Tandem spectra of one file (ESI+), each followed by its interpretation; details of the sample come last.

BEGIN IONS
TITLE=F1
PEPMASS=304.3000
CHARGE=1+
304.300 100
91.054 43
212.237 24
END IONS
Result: Benzododecinium, CCCCCCCCCCCC[N+](C)(C)Cc1ccccc1 or a close isomer (C21H38N, [M]+). Estimated probability 0.96. RT = 10.2 min.
Chance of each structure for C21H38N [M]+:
- Benzododecinium, CCCCCCCCCCCC[N+](C)(C)Cc1ccccc1: 0.96
- not listed: 0.04

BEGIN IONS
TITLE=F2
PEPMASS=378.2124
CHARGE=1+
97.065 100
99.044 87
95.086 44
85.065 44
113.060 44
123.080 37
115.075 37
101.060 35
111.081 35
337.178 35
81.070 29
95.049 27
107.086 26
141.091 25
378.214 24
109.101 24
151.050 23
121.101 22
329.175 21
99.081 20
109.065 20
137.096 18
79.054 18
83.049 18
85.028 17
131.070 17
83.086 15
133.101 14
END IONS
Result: Fragment formulas: 99.044 C5H7O2+, 97.065 C6H9O+. Composition C17H32NO8+; not identified further. Estimated probability 0.95. RT = 10.3 min.
Chance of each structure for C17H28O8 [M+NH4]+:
- C(OCC(COCC1CO1)(COCC1CO1)COCC1CO1)C1CO1: 0.25
- not listed: 0.75

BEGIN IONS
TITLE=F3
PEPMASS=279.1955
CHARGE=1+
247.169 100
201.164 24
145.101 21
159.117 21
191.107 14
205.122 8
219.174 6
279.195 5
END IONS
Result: Fragments: 247.169 C16H23O2+, 201.164 C15H21+, 159.117 C12H15+, 145.101 C11H13+. Composition C17H27O3+; not identified further. Estimated probability 1.00. RT = 10.4 min

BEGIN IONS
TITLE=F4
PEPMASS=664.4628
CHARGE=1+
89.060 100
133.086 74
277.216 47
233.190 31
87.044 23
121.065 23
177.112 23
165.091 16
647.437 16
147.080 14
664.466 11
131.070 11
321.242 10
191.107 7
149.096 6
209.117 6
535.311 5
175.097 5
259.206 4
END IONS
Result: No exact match. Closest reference: Nonoxynol-9, CCCCCCCCCc1ccc(OCCOCCOCCOCCOCCOCCOCCOCCOCCO)cc1 ([M+NH4]+ 634.4525), shifted by +30.0106 (+CH2O). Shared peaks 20, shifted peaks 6. Ion C34H66NO11+, neutral C34H62O11. The scaffold is a hypothesis. RT = 10.4 min

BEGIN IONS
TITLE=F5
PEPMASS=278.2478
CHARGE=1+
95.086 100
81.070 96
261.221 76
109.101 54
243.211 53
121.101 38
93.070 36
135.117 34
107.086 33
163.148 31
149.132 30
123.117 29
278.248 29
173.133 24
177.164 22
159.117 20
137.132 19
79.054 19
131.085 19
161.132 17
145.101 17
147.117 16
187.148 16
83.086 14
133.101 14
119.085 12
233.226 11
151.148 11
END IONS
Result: Composition C18H32NO+; not identified further. Estimated probability 0.96. RT = 10.4 min

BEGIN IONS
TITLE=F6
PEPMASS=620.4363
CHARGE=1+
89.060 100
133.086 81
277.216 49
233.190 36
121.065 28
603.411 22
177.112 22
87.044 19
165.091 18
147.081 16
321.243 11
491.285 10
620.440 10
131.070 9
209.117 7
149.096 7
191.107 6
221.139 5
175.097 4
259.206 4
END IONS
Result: Assigned ions: 133.086 C6H13O3+, 89.060 C4H9O2+. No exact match. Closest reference: Nonoxynol-9, CCCCCCCCCc1ccc(OCCOCCOCCOCCOCCOCCOCCOCCOCCO)cc1 ([M+NH4]+ 634.4525), shifted by -14.0157 (-CH2). (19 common, 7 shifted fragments) Formula C32H58O10, [M+NH4]+. Reads as one CH2 fewer (demethylated form or lower homolog). Treat the relationship as a lead only. RT = 10.4 min

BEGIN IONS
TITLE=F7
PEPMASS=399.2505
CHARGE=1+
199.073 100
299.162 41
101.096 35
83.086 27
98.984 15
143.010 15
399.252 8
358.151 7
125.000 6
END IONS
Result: Fragments: 299.162 C12H28O6P+, 199.073 C6H16O5P+, 101.096 C6H13O+, 83.086 C6H11+. Level 2: Tri(butoxyethyl)phosphate | C18H39O7P | [M+H]+ | CCCCOCCOP(=O)(OCCOCCCC)OCCOCCCC. RT = 10.4 min

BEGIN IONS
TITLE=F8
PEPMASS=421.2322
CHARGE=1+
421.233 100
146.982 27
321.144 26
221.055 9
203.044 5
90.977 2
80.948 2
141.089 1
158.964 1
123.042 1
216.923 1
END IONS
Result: Likely formula C18H39O7P ([M+Na]+, ion C18H39NaO7P+). Estimated probability 0.99. RT = 10.5 min.
Chance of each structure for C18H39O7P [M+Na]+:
- Tri(butoxyethyl)phosphate, CCCCOCCOP(=O)(OCCOCCCC)OCCOCCCC: 0.17
- not listed: 0.83

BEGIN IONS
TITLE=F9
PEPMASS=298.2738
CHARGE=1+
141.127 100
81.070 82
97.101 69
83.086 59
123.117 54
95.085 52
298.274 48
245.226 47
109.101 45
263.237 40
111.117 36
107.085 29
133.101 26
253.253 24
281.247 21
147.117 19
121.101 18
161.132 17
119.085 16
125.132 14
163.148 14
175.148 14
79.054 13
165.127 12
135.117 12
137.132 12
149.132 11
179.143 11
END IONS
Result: Fragment formulas: 141.127 C9H17O+, 123.117 C9H15+, 97.101 C7H13+, 95.085 C7H11+, 83.086 C6H11+, 81.070 C6H9+. Composition C18H36NO2+; not identified further. Class: Fatty Acyls. Estimated probability 1.00. RT = 10.5 min

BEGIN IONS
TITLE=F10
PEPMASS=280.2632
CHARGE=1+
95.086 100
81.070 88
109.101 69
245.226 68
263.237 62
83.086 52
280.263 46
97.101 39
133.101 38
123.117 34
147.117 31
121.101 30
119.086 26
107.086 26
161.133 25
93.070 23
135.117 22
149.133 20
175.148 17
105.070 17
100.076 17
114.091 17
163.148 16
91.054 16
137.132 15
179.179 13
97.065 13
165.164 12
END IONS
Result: Composition C18H34NO+; not identified further. Estimated probability 0.99. RT = 10.5 min

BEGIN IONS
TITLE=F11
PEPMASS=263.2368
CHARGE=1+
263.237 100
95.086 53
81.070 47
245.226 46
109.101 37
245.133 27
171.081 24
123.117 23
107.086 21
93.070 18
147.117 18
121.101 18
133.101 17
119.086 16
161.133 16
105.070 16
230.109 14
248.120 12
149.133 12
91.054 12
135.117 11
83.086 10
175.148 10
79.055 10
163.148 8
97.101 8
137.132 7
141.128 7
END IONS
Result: Composition C18H31O+; not identified further. Estimated probability 1.00. Co-elutes with F9, which gives this ion as a fragment: possibly formed in the source. RT = 10.5 min

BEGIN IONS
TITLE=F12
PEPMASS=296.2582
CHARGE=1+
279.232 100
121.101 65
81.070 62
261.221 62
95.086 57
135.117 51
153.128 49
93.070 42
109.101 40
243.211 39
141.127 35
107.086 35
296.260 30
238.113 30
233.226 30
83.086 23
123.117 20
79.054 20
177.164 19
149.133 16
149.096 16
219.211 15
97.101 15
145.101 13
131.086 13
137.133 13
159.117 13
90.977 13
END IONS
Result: Composition C18H34NO2+; not identified further. Estimated probability 0.98. RT = 10.5 min

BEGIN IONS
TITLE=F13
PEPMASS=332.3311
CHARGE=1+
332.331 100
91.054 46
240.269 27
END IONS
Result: Assigned ions: 240.269 C16H34N+, 91.054 C7H7+. Benzyl-dimethyl-tetradecylammonium, CCCCCCCCCCCCCC[N+](C)(C)Cc1ccccc1 or a close isomer (C23H42N, [M]+). Class: Benzene and substituted derivatives. Estimated probability 0.99. RT = 10.5 min.
Chance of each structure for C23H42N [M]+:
- Benzyl-dimethyl-tetradecylammonium, CCCCCCCCCCCCCC[N+](C)(C)Cc1ccccc1: 0.99
- not listed: 0.01

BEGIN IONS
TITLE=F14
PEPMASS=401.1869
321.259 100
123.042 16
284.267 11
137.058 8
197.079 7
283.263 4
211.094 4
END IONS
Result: No confident match or formula. RT = 10.5 min

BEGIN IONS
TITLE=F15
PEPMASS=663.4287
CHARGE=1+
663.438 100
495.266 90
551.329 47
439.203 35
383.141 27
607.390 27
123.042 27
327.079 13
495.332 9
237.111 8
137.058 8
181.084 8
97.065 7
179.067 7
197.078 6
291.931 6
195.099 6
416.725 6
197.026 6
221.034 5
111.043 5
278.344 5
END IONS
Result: Not annotated. RT = 10.6 min

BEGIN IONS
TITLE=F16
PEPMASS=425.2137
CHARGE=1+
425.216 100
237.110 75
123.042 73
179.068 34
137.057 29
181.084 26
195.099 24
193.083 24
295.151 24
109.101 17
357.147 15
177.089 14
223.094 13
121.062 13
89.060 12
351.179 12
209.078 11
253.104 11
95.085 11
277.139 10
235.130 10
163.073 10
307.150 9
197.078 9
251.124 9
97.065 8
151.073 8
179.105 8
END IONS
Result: Likely formula C20H34O8 ([M+Na]+, ion C20H34NaO8+). Estimated probability 0.91. RT = 10.6 min

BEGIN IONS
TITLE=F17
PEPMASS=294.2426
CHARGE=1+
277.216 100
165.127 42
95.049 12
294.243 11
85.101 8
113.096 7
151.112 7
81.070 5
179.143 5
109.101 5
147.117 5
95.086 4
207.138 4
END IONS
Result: Fragment formulas: 277.216 C18H29O2+, 165.127 C11H17O+, 151.112 C10H15O+, 113.096 C7H13O+, 95.049 C6H7O+, 85.101 C6H13+. Composition C18H32NO2+; not identified further. Estimated probability 1.00. RT = 10.7 min

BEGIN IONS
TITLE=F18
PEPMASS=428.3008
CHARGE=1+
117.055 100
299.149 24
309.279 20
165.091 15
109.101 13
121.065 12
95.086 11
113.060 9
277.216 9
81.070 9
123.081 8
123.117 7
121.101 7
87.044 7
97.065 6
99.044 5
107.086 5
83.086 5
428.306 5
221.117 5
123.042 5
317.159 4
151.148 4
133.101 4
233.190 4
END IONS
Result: Main product ions: 309.279 C20H37O2+, 299.149 C15H23O6+, 165.091 C10H13O2+, 121.065 C8H9O+, 117.055 C5H9O3+, 109.101 C8H13+. Likely formula C23H38O6 ([M+NH4]+, ion C23H42NO6+). Estimated probability 0.95. RT = 10.8 min

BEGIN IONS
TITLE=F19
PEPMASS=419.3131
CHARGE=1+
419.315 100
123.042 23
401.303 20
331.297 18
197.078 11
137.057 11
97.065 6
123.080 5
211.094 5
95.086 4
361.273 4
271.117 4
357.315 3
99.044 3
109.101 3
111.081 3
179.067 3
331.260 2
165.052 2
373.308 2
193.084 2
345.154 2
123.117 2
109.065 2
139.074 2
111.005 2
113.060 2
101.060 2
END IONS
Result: Fragments: 401.303 C24H42NaO3+, 331.297 C21H40NaO+, 123.042 C5H8NaO2+. Likely formula C24H44O4 ([M+Na]+, ion C24H44NaO4+). Estimated probability 0.92. RT = 10.9 min

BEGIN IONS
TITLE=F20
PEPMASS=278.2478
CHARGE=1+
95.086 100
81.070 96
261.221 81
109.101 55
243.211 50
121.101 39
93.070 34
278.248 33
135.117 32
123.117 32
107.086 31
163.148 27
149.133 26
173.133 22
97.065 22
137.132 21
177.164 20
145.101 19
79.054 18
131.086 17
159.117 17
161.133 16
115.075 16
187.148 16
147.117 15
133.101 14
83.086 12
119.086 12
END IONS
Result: Peaks explained: 261.221 C18H29O+, 243.211 C18H27+, 121.101 C9H13+, 109.101 C8H13+, 95.086 C7H11+, 81.070 C6H9+. Composition C18H32NO+; not identified further. Estimated probability 0.96. RT = 11.0 min

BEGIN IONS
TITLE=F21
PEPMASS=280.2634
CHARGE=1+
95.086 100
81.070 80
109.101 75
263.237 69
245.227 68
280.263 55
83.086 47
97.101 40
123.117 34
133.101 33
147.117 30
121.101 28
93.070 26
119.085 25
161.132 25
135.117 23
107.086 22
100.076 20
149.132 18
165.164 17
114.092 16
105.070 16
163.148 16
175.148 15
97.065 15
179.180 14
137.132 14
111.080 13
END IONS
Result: Peaks explained: 95.086 C7H11+, 81.070 C6H9+. Composition C18H34NO+; not identified further. Estimated probability 0.99. RT = 11.1 min

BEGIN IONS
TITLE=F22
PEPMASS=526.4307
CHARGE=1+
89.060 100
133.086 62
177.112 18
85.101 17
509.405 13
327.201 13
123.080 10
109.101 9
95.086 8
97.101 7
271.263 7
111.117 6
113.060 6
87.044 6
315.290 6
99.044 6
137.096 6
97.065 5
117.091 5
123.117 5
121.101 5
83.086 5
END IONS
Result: Likely formula C27H56O8 ([M+NH4]+, ion C27H60NO8+). Estimated probability 0.91. RT = 11.1 min.
Chance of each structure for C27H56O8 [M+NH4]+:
- CCCCCCCCCCCCCOCCOCCOCCOCCOCCOCCOCCO: 0.19
- CCCCCCCCCCCC(C)OCCOCCOCCOCCOCCOCCOCCO (in silico): 0.10
- not listed: 0.71

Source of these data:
Source given for the study: environmental samples
Instrument: Q Exactive
Study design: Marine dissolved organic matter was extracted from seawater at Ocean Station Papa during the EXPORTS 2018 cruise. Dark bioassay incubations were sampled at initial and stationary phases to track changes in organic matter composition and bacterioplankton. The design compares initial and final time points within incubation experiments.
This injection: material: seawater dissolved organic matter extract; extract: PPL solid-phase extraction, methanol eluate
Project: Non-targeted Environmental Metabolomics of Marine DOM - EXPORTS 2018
